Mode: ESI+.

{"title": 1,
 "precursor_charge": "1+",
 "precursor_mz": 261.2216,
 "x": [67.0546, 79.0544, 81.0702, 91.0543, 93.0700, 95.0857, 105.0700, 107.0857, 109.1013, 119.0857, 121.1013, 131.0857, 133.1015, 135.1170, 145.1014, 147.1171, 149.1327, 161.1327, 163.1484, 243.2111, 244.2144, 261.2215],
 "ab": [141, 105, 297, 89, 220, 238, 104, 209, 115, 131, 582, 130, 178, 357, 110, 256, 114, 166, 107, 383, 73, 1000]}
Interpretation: Peaks explained: 243.2111 C18H27+, 147.1171 C11H15+, 81.0702 C6H9+. Composition C18H29O+; not identified further. (p = 1.00). It comes off at 281 s.

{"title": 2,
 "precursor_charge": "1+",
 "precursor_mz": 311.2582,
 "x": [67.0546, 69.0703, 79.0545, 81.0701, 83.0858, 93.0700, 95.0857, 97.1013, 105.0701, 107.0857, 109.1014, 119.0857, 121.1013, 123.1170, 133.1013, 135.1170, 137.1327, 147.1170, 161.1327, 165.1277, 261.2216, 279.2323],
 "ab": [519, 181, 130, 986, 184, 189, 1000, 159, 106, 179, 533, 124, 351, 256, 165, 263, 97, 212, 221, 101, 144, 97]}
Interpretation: Peaks explained: 109.1014 C8H13+, 95.0857 C7H11+, 81.0701 C6H9+, 67.0546 C5H7+. Composition C19H35O3+; not identified further. Class: Fatty Acyls. (p = 1.00). It comes off at 282 s.

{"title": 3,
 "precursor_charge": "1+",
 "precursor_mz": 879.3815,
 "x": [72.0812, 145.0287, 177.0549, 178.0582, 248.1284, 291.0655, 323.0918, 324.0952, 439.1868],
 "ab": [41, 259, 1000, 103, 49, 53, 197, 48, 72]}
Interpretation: Not annotated. It comes off at 208 s.

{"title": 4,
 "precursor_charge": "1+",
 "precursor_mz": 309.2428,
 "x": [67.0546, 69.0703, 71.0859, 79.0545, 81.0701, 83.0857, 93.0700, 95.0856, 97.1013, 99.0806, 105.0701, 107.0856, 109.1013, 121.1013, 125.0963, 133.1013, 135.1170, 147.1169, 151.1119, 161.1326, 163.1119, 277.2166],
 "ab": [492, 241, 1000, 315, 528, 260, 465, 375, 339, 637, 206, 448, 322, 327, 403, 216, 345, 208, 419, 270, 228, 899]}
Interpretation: Main product ions: 277.2166 C18H29O2+, 99.0806 C6H11O+, 93.0700 C7H9+, 81.0701 C6H9+, 71.0859 C5H11+, 67.0546 C5H7+. Composition C19H33O3+; not identified further. Class: Fatty Acyls. (p = 1.00). It comes off at 254 s.

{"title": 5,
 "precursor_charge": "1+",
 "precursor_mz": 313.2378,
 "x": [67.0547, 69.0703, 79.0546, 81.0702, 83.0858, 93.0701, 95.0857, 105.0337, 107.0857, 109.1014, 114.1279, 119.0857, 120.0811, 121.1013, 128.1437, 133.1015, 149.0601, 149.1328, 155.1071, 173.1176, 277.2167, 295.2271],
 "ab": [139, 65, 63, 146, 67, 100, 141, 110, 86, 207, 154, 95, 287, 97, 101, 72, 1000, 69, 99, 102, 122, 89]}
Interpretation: Peaks explained: 277.2167 C18H29O2+, 149.0601 C9H9O2+, 109.1014 C8H13+, 95.0857 C7H11+, 81.0702 C6H9+, 67.0547 C5H7+. Formula C18H32O4 ([M+H]+), rings plus double bonds: 3. No structure assigned. It comes off at 223 s.

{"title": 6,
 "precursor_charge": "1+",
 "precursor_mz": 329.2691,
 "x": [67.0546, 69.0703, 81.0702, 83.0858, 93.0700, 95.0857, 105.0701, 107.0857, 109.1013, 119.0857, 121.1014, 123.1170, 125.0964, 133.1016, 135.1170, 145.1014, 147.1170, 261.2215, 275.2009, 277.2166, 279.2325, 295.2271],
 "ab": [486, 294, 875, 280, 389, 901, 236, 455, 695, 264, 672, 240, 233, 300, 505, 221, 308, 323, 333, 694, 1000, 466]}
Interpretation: Fragments: 279.2325 C18H31O2+, 95.0857 C7H11+, 81.0702 C6H9+. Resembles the [M+H-H2O]+ spectrum of FA 18:1;O methyl ester (m/z 295.2632); the precursor differs by +H2O2. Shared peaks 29, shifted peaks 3. That gives C19H37O4+. The formula is firmer than the structure. It comes off at 253 s.

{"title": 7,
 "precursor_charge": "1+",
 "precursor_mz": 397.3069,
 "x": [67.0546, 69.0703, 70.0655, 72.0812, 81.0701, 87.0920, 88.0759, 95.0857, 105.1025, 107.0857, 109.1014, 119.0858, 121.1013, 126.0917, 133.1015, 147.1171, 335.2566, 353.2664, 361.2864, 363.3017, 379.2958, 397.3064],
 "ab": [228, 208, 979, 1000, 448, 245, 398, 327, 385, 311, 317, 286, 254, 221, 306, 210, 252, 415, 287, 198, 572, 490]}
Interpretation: Fragments: 379.2958 C22H39N2O3+, 72.0812 C4H10N+, 70.0655 C4H8N+. Ion formula probably C22H41N2O4+. (p = 0.65). It comes off at 203 s.

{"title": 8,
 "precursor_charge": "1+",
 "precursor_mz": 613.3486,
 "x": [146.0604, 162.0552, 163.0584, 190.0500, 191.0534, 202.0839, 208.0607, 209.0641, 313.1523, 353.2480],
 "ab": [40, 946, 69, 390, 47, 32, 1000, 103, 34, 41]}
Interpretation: Unknown. It comes off at 259 s.

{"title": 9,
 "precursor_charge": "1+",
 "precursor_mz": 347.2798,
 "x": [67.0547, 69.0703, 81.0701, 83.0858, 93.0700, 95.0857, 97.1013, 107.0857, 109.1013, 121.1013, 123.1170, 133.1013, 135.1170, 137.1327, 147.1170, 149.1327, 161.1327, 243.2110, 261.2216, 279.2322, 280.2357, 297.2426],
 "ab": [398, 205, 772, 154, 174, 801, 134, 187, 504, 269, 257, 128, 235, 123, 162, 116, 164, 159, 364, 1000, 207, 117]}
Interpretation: Assigned ions: 279.2322 C18H31O2+, 95.0857 C7H11+, 81.0701 C6H9+. Ion C19H39O5+, likely [M+H]+ of C19H38O5; structure open. Class: Fatty Acyls. (p = 0.98). It comes off at 253 s.
Possible structures for C19H38O5 [M+H]+ (probability): methyl 9,10,18-trihydroxyoctadecanoate, COC(=O)CCCCCCCC(O)C(O)CCCCCCCCO 0.04; 9,18-dihydroxy-10-methoxyoctadecanoic acid, COC(CCCCCCCCO)C(O)CCCCCCCC(=O)O 0.04; 10,18-dihydroxy-9-methoxyoctadecanoic acid, COC(CCCCCCCC(=O)O)C(O)CCCCCCCCO 0.04; none of these 0.88

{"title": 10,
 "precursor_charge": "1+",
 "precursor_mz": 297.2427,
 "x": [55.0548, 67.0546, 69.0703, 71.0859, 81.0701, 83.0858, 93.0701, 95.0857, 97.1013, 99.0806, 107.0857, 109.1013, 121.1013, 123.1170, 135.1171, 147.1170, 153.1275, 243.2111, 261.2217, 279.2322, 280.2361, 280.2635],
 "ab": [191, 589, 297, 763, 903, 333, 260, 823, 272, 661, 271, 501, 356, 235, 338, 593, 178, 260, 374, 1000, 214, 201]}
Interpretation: Assigned ions: 279.2322 C18H31O2+, 81.0701 C6H9+. Composition C18H33O3+; not identified further. (p = 1.00). It comes off at 279 s.

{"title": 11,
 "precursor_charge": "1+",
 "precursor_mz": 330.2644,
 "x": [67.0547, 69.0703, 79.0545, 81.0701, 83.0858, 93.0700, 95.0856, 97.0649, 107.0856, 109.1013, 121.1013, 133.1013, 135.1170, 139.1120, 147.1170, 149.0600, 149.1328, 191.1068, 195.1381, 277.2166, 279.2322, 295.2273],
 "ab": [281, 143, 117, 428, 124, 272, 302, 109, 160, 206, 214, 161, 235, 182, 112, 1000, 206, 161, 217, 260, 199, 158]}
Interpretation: Fragments: 149.0600 C9H9O2+, 81.0701 C6H9+. Composition C18H36NO4+; not identified further. (p = 1.00). It comes off at 277 s.

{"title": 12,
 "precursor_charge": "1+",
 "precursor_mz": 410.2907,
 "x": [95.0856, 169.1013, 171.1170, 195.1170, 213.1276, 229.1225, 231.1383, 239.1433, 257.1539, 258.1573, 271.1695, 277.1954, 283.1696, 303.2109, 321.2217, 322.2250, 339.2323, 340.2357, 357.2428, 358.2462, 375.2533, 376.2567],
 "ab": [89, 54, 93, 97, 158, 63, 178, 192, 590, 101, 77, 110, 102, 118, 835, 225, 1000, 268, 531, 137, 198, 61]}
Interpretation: Assigned ions: 339.2323 C23H31O2+, 321.2217 C23H29O+. Ion C23H40NO5+, likely [M+NH4]+ of C23H36O5; structure open. Class: Steroids and steroid derivatives. (p = 0.96). It comes off at 214 s.
Possible structures for C23H36O5 [M+NH4]+ (probability): CC(CC(=O)O)C1CCC2C3C(=O)CC4CC(O)CCC4(C)C3CC(O)C12C 0.48; CC12CCC(O)CC1CC(=O)C1C2CC(O)C2(C)C(CCCC(=O)O)CCC12 0.05; CC(CCC(=O)O)C1CCC2C3C(O)CC4CC(O)CCC4(C)C3CC3OC312 0.04; none of these 0.43

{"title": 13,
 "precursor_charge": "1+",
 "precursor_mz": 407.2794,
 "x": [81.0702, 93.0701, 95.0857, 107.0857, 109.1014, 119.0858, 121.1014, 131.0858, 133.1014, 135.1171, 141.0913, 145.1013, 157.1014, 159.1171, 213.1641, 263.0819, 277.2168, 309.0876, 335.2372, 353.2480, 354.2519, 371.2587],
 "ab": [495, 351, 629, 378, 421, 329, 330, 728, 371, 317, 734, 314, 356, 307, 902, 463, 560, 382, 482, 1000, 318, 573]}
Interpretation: Assigned ions: 353.2480 C24H33O2+, 213.1641 C16H21+. Ion C24H39O5+, likely [M+H]+ of C24H38O5; structure open. (p = 0.91). It comes off at 245 s.
Possible structures for C24H38O5 [M+H]+ (probability): CC(CCC(=O)O)C1CCC2C3C(=O)C(O)C4CC(O)CCC4(C)C3CCC12C 0.06; C=CCCC=CC=CCCCCCCC1CCC(C2CCC(CC(=O)O)OO2)O1 0.05; none of these 0.89

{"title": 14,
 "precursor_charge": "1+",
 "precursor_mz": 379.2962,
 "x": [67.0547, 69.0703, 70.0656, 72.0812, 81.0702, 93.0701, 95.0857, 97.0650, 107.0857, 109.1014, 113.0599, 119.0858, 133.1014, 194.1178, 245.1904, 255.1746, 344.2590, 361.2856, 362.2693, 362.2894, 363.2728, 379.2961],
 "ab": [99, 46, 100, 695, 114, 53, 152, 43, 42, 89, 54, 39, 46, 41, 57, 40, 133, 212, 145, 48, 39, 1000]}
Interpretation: Assigned ions: 362.2693 C22H36NO3+, 361.2856 C22H37N2O2+, 95.0857 C7H11+, 72.0812 C4H10N+. Composition C22H39N2O3+; not identified further. (p = 0.98). It comes off at 224 s.

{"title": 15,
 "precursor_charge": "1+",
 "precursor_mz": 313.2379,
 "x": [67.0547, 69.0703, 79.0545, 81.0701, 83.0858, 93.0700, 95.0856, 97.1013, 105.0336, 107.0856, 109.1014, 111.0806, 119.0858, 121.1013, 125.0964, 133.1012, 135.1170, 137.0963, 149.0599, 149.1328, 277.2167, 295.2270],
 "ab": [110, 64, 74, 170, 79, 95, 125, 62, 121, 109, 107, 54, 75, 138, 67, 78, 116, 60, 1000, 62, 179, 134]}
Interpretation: Peaks explained: 277.2167 C18H29O2+, 149.0599 C9H9O2+, 95.0856 C7H11+, 81.0701 C6H9+. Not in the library, but it fragments like FA 18:1;O2 offset by -2.0157 = -H2. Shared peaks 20, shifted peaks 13. Ion C18H33O4+, neutral C18H32O4. Treat the relationship as a lead only. It comes off at 255 s.

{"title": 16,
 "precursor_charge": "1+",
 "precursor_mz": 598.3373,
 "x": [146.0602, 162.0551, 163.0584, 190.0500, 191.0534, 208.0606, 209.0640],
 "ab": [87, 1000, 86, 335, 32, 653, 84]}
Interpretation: No confident match or formula. It comes off at 258 s.

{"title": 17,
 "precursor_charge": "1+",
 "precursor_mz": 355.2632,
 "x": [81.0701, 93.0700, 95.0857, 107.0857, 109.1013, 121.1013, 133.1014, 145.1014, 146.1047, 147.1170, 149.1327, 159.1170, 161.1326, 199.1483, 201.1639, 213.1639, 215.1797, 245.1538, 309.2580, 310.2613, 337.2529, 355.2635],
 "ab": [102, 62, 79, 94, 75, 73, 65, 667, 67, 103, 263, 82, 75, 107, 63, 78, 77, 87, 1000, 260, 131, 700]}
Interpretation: Peaks explained: 337.2529 C24H33O+, 309.2580 C23H33+, 199.1483 C15H19+, 149.1327 C11H17+, 147.1170 C11H15+, 145.1014 C11H13+. Composition C24H35O2+; not identified further. Class: Steroids and steroid derivatives. (p = 1.00). It comes off at 270 s.

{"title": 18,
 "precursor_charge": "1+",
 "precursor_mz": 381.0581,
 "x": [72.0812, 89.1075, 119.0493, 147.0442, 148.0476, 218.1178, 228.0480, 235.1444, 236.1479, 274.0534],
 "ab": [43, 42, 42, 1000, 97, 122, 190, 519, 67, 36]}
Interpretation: Unassigned. It comes off at 189 s.

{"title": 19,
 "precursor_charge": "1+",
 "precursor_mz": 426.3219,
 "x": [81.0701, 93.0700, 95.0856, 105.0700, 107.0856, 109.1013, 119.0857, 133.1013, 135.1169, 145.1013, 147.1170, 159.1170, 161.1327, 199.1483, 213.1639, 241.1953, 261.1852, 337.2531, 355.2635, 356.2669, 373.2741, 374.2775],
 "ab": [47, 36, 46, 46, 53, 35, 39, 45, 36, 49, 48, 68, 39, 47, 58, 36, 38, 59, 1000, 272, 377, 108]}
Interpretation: Fragment formulas: 373.2741 C24H37O3+, 355.2635 C24H35O2+, 337.2531 C24H33O+, 159.1170 C12H15+. Neutral formula C24H40O5 ([M+NH4]+); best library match cholic acid, SMILES C(C)(CCC(=O)O)C1CCC2C3C(O)CC4CC(O)CCC4(C)C3CC(O)C12C. Compound class: Steroids and steroid derivatives. It comes off at 236 s.

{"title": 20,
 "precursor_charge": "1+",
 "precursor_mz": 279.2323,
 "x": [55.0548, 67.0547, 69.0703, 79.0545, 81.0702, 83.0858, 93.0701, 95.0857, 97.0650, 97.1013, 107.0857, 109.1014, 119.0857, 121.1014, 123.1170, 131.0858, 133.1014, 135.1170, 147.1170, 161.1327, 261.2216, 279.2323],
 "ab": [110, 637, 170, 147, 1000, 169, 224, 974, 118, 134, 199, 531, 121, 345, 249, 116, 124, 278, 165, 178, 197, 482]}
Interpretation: Assigned ions: 109.1014 C8H13+, 95.0857 C7H11+, 81.0702 C6H9+, 67.0547 C5H7+. Composition C18H31O2+; not identified further. Class: Fatty Acyls. (p = 1.00). It comes off at 281 s.

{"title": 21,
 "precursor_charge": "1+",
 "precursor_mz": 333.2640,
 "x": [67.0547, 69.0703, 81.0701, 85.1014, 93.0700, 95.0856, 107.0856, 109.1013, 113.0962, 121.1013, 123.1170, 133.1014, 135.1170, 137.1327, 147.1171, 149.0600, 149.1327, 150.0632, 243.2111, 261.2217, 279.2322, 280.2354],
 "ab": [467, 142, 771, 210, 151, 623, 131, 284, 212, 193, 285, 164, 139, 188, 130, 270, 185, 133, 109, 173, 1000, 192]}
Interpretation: Fragments: 279.2322 C18H31O2+, 95.0856 C7H11+, 81.0701 C6H9+. Ion C18H37O5+, likely [M+H]+ of C18H36O5; structure open. Class: Fatty Acyls. (p = 0.98). It comes off at 231 s.
Possible structures for C18H36O5 [M+H]+ (probability): CCCCCC(O)C(O)CC(O)CCCCCCCCC(=O)O (in silico) 0.05; 9,10,13-trihydroxystearic acid, CCCCCC(O)CCC(O)C(O)CCCCCCCC(=O)O 0.04; 9,12,13-trihydroxyoctadecanoic acid, CCCCCC(O)C(O)CCC(O)CCCCCCCC(=O)O (in silico) 0.03; none of these 0.88

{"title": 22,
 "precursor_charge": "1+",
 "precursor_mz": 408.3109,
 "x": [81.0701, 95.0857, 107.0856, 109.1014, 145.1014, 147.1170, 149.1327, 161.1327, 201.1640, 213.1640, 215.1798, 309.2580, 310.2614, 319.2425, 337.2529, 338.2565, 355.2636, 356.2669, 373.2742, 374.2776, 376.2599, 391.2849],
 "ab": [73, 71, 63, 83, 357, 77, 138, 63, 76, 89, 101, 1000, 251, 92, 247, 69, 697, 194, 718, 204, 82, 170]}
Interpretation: Peaks explained: 391.2849 C24H39O4+, 373.2742 C24H37O3+, 355.2636 C24H35O2+, 337.2529 C24H33O+, 309.2580 C23H33+, 145.1014 C11H13+. Formula C24H38O4, ion [M+NH4]+. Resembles 12-Ketolithocholic acid (CC(CCC(=O)O)C1CCC2C3CCC4CC(O)CCC4(C)C3CC(=O)C12C) but not peak for peak; possibly an isomer. (Lipids and lipid-like molecules > Steroids and steroid derivatives). It comes off at 272 s.

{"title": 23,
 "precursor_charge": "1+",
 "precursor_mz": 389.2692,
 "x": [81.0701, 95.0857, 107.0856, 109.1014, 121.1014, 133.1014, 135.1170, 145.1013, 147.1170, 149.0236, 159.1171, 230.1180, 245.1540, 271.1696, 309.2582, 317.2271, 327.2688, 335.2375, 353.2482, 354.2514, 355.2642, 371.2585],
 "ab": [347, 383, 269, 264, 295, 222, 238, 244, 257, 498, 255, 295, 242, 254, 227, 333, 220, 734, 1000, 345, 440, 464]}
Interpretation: Composition C24H37O4+; not identified further. (p = 1.00). It comes off at 232 s.

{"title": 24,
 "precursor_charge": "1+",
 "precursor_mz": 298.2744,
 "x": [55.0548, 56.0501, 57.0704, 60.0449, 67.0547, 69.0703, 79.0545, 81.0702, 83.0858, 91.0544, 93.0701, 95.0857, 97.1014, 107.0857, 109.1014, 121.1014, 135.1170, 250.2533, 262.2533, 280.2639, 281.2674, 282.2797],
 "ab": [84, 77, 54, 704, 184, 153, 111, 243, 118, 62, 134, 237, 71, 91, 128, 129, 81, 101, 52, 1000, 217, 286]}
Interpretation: Fragments: 280.2639 C18H34NO+, 60.0449 C2H6NO+. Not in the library, but it fragments like SPB 17:1;O2 offset by +12.0000 = +C. 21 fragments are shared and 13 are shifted. So [M+H]+ of C18H35NO2. Treat the relationship as a lead only. It comes off at 274 s.

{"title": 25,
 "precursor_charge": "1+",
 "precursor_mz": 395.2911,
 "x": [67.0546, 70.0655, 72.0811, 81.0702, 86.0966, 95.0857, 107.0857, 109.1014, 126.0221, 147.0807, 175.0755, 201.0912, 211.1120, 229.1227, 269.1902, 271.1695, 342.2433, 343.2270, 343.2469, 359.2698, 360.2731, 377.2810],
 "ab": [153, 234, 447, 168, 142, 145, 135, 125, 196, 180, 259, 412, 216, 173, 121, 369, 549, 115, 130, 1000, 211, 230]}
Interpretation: Peaks explained: 359.2698 C22H35N2O2+, 342.2433 C22H32NO2+, 72.0811 C4H10N+. Ion C22H39N2O4+, likely [M+H]+ of C22H38N2O4; structure open. (p = 0.72). It comes off at 190 s.

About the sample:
Source: Mus musculus
Mass spectrometer: Q Exactive
Study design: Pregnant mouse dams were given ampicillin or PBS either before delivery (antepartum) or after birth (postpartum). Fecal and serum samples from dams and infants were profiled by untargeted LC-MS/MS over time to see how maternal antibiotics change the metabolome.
Material: feces
Method: C18 positive mode DDA Q Exactive
Study: Maternal Infant Mouse Antibiotics
Repository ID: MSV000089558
